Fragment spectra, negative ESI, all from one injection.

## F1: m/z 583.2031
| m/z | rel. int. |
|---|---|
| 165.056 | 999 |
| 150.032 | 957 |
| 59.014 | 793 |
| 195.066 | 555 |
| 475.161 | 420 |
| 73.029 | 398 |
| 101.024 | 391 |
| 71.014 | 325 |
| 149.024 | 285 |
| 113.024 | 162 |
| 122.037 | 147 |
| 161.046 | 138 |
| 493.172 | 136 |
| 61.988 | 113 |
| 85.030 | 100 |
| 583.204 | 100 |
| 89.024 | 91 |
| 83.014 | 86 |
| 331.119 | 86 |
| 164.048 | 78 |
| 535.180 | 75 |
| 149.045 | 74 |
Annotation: The ion is C27H35O14-. Estimated probability 1.00. Energy setting: 27.5.
Assigned peaks: 583.204 C27H35O14- (precursor) | 493.172 C24H29O11- (C3H6O3 lost) | 475.161 C24H27O10- | 331.119 C18H19O6- | 195.066 C10H11O4- | 165.056 C9H9O3- | 161.046 C6H9O5- | 150.032 C8H6O3-• | 149.045 C5H9O5- | 149.024 C8H5O3- | 122.037 C7H6O2-• | 113.024 C5H5O3- | 101.024 C4H5O3- | 89.024 C3H5O3- | 85.030 C4H5O2- | 83.014 C4H3O2- | 73.029 C3H5O2- | 71.014 C3H3O2- | 59.014 C2H3O2-

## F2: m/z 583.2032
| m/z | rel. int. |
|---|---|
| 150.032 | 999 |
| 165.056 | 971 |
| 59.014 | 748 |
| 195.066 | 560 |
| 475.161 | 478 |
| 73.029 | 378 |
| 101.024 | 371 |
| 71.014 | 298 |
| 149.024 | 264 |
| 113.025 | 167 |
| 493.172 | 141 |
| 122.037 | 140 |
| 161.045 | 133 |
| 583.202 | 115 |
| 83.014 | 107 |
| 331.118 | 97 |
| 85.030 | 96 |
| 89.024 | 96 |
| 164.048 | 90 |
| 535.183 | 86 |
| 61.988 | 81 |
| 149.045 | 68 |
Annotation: Likely formula C27H36O14 ([M-H]-, ion C27H35O14-). Estimated probability 0.97. Energy setting: 27.5.
Assigned peaks: 583.202 C27H35O14- (precursor) | 535.183 C26H31O12- (CH4O2 lost) | 493.172 C24H29O11- (C3H6O3 lost) | 475.161 C24H27O10- | 195.066 C10H11O4- | 165.056 C9H9O3- | 161.045 C6H9O5- | 150.032 C8H6O3-• | 149.045 C5H9O5- | 149.024 C8H5O3- | 122.037 C7H6O2-• | 113.025 C5H5O3- | 101.024 C4H5O3- | 89.024 C3H5O3- | 85.030 C4H5O2- | 83.014 C4H3O2- | 73.029 C3H5O2- | 71.014 C3H3O2- | 59.014 C2H3O2-

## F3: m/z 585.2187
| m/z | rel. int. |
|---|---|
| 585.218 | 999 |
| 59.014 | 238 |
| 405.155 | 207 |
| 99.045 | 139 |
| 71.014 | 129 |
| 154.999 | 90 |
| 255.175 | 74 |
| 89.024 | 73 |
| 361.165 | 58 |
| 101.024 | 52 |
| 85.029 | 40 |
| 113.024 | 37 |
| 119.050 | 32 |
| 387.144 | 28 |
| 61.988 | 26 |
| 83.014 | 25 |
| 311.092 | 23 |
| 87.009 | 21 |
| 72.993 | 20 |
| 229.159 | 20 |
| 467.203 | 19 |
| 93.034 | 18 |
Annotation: The ion is C27H37O14-. Estimated probability 0.99. Energy setting: 27.5.
Assigned peaks: 585.218 C27H37O14- (precursor) | 311.092 C18H15O5- | 119.050 C8H7O- | 113.024 C5H5O3- | 101.024 C4H5O3- | 99.045 C5H7O2- | 93.034 C6H5O- | 89.024 C3H5O3- | 87.009 C3H3O3- | 85.029 C4H5O2- | 83.014 C4H3O2- | 72.993 C2HO3- | 71.014 C3H3O2- | 59.014 C2H3O2-

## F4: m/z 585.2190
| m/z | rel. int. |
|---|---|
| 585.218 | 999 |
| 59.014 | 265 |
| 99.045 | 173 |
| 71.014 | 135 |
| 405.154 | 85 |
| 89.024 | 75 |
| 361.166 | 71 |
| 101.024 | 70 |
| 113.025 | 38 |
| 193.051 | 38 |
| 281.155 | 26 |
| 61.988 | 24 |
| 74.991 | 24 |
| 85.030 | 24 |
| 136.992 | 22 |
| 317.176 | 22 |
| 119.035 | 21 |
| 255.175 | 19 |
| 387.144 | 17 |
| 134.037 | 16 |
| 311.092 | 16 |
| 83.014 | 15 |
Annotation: Likely formula C27H38O14 ([M-H]-, ion C27H37O14-). Estimated probability 0.97. Energy setting: 27.5.
Assigned peaks: 585.218 C27H37O14- (precursor) | 361.166 C20H25O6- | 317.176 C19H25O4- | 281.155 C19H21O2- | 193.051 C10H9O4- | 119.035 C4H7O4- | 113.025 C5H5O3- | 101.024 C4H5O3- | 99.045 C5H7O2- | 89.024 C3H5O3- | 85.030 C4H5O2- | 83.014 C4H3O2- | 71.014 C3H3O2- | 59.014 C2H3O2-

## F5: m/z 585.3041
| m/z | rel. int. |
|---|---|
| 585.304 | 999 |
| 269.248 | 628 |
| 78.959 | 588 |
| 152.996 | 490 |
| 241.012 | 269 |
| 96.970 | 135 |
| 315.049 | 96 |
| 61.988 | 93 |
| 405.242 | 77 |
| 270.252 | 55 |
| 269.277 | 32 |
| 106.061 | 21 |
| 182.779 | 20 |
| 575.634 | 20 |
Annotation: Lipid: LPI 17:0 (C26H51O12P, [M-H]-). The spectrum gives chain length, not branching or attachment site. Energy setting: 27.5.
Assigned peaks: 585.304 C26H50O12P- (precursor) | 405.242 C20H38O6P- | 315.049 C9H16O10P- | 241.012 C6H10O8P- | 152.996 C3H6O5P- | 96.970 H2O4P- | 78.959 O3P-

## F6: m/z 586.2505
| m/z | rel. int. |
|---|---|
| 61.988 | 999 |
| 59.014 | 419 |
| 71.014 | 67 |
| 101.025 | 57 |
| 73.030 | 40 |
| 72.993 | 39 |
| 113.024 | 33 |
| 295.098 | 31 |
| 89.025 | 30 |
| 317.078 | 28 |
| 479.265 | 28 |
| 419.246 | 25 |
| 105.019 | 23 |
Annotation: Ion formula probably C27H40NO13-. Estimated probability 0.51. Energy setting: 27.5.
Assigned peaks: 101.025 C4H5O3- | 73.030 C3H5O2- | 71.014 C3H3O2- | 59.014 C2H3O2-

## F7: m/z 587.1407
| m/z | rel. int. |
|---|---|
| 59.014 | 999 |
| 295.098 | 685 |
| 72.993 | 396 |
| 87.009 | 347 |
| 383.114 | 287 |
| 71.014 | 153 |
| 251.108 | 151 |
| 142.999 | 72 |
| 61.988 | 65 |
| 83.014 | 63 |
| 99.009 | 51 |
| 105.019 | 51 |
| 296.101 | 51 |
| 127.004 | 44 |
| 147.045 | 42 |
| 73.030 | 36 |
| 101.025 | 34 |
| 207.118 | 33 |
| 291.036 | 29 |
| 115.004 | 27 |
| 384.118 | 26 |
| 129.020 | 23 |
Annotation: Ion formula probably C28H27O14-. Estimated probability 0.65. Energy setting: 27.5.
Assigned peaks: 383.114 C21H19O7- | 295.098 C18H15O4- | 251.108 C17H15O2- | 147.045 C9H7O2- | 142.999 C5H3O5- | 127.004 C5H3O4- | 105.019 C3H5O4- | 99.009 C4H3O3- | 87.009 C3H3O3- | 83.014 C4H3O2- | 72.993 C2HO3- | 71.014 C3H3O2- | 59.014 C2H3O2-

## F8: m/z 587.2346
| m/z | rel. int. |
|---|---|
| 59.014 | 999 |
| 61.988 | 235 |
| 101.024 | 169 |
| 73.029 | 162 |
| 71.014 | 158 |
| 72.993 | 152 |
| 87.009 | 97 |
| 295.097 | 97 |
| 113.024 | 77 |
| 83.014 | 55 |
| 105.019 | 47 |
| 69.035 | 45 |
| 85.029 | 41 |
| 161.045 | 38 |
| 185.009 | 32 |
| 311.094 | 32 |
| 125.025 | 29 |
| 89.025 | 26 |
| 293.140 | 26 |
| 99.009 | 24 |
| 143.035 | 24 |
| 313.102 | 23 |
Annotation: The ion is C27H39O14-. Estimated probability 0.94. Energy setting: 27.5.
Assigned peaks: 295.097 C18H15O4- | 113.024 C5H5O3- | 105.019 C3H5O4- | 101.024 C4H5O3- | 87.009 C3H3O3- | 85.029 C4H5O2- | 83.014 C4H3O2- | 73.029 C3H5O2- | 72.993 C2HO3- | 71.014 C3H3O2- | 69.035 C4H5O- | 59.014 C2H3O2-

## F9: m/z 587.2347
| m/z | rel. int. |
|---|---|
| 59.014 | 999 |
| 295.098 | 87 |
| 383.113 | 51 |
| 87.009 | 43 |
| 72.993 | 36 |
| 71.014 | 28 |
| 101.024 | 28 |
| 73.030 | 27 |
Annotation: The ion is C27H39O14-. Estimated probability 0.94. Energy setting: 27.5.
Assigned peaks: 295.098 C18H15O4- | 87.009 C3H3O3- | 59.014 C2H3O2-

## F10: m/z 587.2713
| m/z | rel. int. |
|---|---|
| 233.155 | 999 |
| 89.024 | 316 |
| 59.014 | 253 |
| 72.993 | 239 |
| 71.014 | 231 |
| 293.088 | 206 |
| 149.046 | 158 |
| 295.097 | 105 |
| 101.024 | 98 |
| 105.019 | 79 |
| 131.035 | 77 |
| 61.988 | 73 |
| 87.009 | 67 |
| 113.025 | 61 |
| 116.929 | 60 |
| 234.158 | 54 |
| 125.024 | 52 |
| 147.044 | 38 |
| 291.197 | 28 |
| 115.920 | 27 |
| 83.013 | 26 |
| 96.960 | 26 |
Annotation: Likely formula C26H40O11 ([M+CH3COO]-, ion C28H43O13-). Estimated probability 0.90. Energy setting: 27.5.
Assigned peaks: 293.088 C11H17O9- | 233.155 C15H21O2- | 149.046 C5H9O5- | 131.035 C5H7O4- | 125.024 C6H5O3- | 113.025 C5H5O3- | 105.019 C3H5O4- | 101.024 C4H5O3- | 89.024 C3H5O3- | 87.009 C3H3O3- | 72.993 C2HO3- | 71.014 C3H3O2- | 59.014 C2H3O2-

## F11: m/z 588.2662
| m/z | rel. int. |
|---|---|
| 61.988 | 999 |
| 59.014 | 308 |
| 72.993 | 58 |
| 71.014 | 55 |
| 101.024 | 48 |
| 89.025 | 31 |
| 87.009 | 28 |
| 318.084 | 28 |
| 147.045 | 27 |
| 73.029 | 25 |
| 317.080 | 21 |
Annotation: The ion is best explained as C27H42NO13-. Energy setting: 27.5.
Assigned peaks: 101.024 C4H5O3- | 72.993 C2HO3- | 71.014 C3H3O2- | 59.014 C2H3O2-

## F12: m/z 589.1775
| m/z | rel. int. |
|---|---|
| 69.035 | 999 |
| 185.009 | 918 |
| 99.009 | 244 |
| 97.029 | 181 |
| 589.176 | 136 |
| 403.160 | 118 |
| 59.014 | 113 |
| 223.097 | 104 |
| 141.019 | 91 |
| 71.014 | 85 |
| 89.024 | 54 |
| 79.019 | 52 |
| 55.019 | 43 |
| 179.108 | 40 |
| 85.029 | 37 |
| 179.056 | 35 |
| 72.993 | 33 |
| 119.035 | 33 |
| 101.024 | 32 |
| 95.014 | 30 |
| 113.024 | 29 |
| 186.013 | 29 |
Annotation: Likely formula C25H34O16 ([M-H]-, ion C25H33O16-). Estimated probability 0.98. Energy setting: 27.5.
Assigned peaks: 589.176 C25H33O16- (precursor) | 223.097 C12H15O4- | 185.009 C7H5O6- | 179.108 C11H15O2- | 141.019 C6H5O4- | 99.009 C4H3O3- | 97.029 C5H5O2- | 89.024 C3H5O3- | 79.019 C5H3O- | 71.014 C3H3O2- | 69.035 C4H5O- | 59.014 C2H3O2- | 55.019 C3H3O-

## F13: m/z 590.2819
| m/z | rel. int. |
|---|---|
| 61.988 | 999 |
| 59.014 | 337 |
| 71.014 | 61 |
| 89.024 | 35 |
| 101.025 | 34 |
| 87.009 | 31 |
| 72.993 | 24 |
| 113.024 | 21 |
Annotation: Level 4: C27H44NO13-. Energy setting: 27.5.
Assigned peaks: 71.014 C3H3O2- | 59.014 C2H3O2-

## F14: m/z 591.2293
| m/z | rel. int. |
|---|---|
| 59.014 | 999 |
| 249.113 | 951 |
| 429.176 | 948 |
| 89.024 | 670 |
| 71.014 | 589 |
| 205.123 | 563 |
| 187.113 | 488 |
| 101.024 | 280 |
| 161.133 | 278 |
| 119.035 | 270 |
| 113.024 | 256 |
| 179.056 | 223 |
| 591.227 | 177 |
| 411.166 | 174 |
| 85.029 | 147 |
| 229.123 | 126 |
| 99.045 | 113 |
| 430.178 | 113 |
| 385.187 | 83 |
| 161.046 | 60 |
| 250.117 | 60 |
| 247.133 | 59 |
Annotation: Likely formula C26H40O15 ([M-H]-, ion C26H39O15-). Estimated probability 0.99. Energy setting: 27.5.
Assigned peaks: 591.227 C26H39O15- (precursor) | 411.166 C20H27O9- | 385.187 C19H29O8- | 249.113 C14H17O4- | 229.123 C15H17O2- | 205.123 C13H17O2- | 187.113 C13H15O- | 179.056 C6H11O6- | 161.133 C12H17- | 161.046 C6H9O5- | 119.035 C4H7O4- | 113.024 C5H5O3- | 101.024 C4H5O3- | 99.045 C5H7O2- | 89.024 C3H5O3- | 85.029 C4H5O2- | 71.014 C3H3O2- | 59.014 C2H3O2-

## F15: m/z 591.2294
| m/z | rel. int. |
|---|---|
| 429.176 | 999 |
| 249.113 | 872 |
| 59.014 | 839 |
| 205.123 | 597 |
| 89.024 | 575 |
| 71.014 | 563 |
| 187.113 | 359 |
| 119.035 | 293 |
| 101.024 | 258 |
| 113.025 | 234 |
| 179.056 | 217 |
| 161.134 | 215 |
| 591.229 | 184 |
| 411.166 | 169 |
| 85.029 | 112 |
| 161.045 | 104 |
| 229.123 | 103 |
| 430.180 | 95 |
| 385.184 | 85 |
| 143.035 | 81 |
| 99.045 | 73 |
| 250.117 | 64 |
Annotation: Likely formula C26H40O15 ([M-H]-, ion C26H39O15-). Estimated probability 0.99. Energy setting: 27.5.
Assigned peaks: 591.229 C26H39O15- (precursor) | 429.176 C20H29O10- | 249.113 C14H17O4- | 205.123 C13H17O2- | 187.113 C13H15O- | 179.056 C6H11O6- | 161.134 C12H17- | 143.035 C6H7O4- | 119.035 C4H7O4- | 113.025 C5H5O3- | 101.024 C4H5O3- | 99.045 C5H7O2- | 89.024 C3H5O3- | 85.029 C4H5O2- | 71.014 C3H3O2- | 59.014 C2H3O2-

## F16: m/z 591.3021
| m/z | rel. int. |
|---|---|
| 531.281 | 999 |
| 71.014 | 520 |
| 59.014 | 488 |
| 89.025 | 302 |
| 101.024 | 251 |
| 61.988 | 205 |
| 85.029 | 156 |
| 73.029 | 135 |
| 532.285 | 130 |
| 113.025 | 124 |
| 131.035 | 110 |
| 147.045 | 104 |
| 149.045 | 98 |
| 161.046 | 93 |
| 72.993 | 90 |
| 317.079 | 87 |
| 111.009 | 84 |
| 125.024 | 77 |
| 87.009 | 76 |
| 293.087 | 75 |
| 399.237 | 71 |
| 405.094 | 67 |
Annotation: The ion is C28H47O13-. Estimated probability 0.99. Energy setting: 27.5.
Assigned peaks: 531.281 C26H43O11- (C2H4O2 lost) | 161.046 C6H9O5- | 147.045 C9H7O2- | 131.035 C5H7O4- | 125.024 C6H5O3- | 113.025 C5H5O3- | 111.009 C5H3O3- | 101.024 C4H5O3- | 89.025 C3H5O3- | 87.009 C3H3O3- | 85.029 C4H5O2- | 73.029 C3H5O2- | 72.993 C2HO3- | 71.014 C3H3O2- | 59.014 C2H3O2-

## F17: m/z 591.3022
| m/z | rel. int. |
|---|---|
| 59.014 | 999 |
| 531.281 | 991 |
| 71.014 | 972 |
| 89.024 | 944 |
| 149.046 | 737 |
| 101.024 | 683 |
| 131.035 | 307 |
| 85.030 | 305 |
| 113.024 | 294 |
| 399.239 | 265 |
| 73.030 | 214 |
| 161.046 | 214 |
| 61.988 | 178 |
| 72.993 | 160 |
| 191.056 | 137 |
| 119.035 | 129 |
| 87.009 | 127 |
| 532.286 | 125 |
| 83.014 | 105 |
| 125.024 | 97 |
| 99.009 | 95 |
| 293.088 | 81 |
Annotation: The ion is C28H47O13-. Estimated probability 0.99. Energy setting: 27.5.
Assigned peaks: 531.281 C26H43O11- (C2H4O2 lost) | 399.239 C21H35O7- | 293.088 C11H17O9- | 191.056 C7H11O6- | 161.046 C6H9O5- | 149.046 C5H9O5- | 131.035 C5H7O4- | 125.024 C6H5O3- | 119.035 C4H7O4- | 113.024 C5H5O3- | 101.024 C4H5O3- | 99.009 C4H3O3- | 89.024 C3H5O3- | 87.009 C3H3O3- | 85.030 C4H5O2- | 83.014 C4H3O2- | 73.030 C3H5O2- | 72.993 C2HO3- | 71.014 C3H3O2- | 59.014 C2H3O2-

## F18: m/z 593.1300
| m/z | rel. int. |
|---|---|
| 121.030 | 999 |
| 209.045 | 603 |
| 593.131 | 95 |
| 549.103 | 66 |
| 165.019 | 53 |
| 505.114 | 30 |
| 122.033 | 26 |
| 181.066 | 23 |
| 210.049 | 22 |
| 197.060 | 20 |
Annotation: Likely formula C30H26O13 ([M-H]-, ion C30H25O13-). Estimated probability 0.93. Energy setting: 27.5.
Assigned peaks: 593.131 C30H25O13- (precursor) | 549.103 C28H21O12- (C2H4O lost) | 209.045 C10H9O5- | 165.019 C8H5O4- | 121.030 C7H5O2-
Candidates for C30H26O13 [M-H]-, with the chance of each: O=C(O)c1ccc(C(=O)OCCOC(=O)c2ccc(C(=O)OCCOC(=O)c3ccc(C(=O)OCCO)cc3)cc2)cc1 (0.29) | not listed (0.71)

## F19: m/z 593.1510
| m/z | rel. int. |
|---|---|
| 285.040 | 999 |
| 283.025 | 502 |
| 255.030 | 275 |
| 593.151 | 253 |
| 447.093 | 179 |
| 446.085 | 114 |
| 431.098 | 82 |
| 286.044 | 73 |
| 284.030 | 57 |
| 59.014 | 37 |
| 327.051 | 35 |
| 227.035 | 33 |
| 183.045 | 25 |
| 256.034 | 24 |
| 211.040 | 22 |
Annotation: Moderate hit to Kaempferol-3-O-glucoside-7-O-rhamnoside, CC1OC(Oc2cc(O)c3c(=O)c(OC4OC(CO)C(O)C(O)C4O)c(-c4ccc(O)cc4)oc3c2)C(O)C(O)C1O; C27H30O15 as [M-H]-. The formula is firmer than the structure. Compound class: Phenylpropanoids and polyketides > Flavonoids. Energy setting: 27.5.
Assigned peaks: 593.151 C27H29O15- (precursor) | 431.098 C21H19O10- | 285.040 C15H9O6-

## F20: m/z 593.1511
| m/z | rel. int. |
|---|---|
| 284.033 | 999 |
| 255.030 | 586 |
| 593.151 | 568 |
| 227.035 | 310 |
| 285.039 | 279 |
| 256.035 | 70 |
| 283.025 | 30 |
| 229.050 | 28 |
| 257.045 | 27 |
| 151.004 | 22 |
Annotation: C27H30O15, seen as [M-H]-. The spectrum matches kaempferol-3-O-rutinoside, CC1OC(OCC2OC(Oc3c(-c4ccc(O)cc4)oc4cc(O)cc(O)c4c3=O)C(O)C(O)C2O)C(O)C(O)C1O (MSI level 2). The isomer Kaempferol-3-O-glucosyl(1-2)rhamnoside (CC1OC(Oc2c(-c3ccc(O)cc3)oc3cc(O)cc(O)c3c2=O)C(OC2OC(CO)C(O)C(O)C2O)C(O)C1O) fits about as well. (Phenylpropanoids and polyketides / Flavonoids). Energy setting: 27.5.
Assigned peaks: 593.151 C27H29O15- (precursor) | 284.033 C15H8O6-• | 229.050 C13H9O4- | 227.035 C13H7O4-

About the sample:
Organism listed for the study: Euonymus alatus
Acquired on: Q Exactive
Data set: Reference metabolome of Euonymus alatus, several tissues, redundant spectra removed
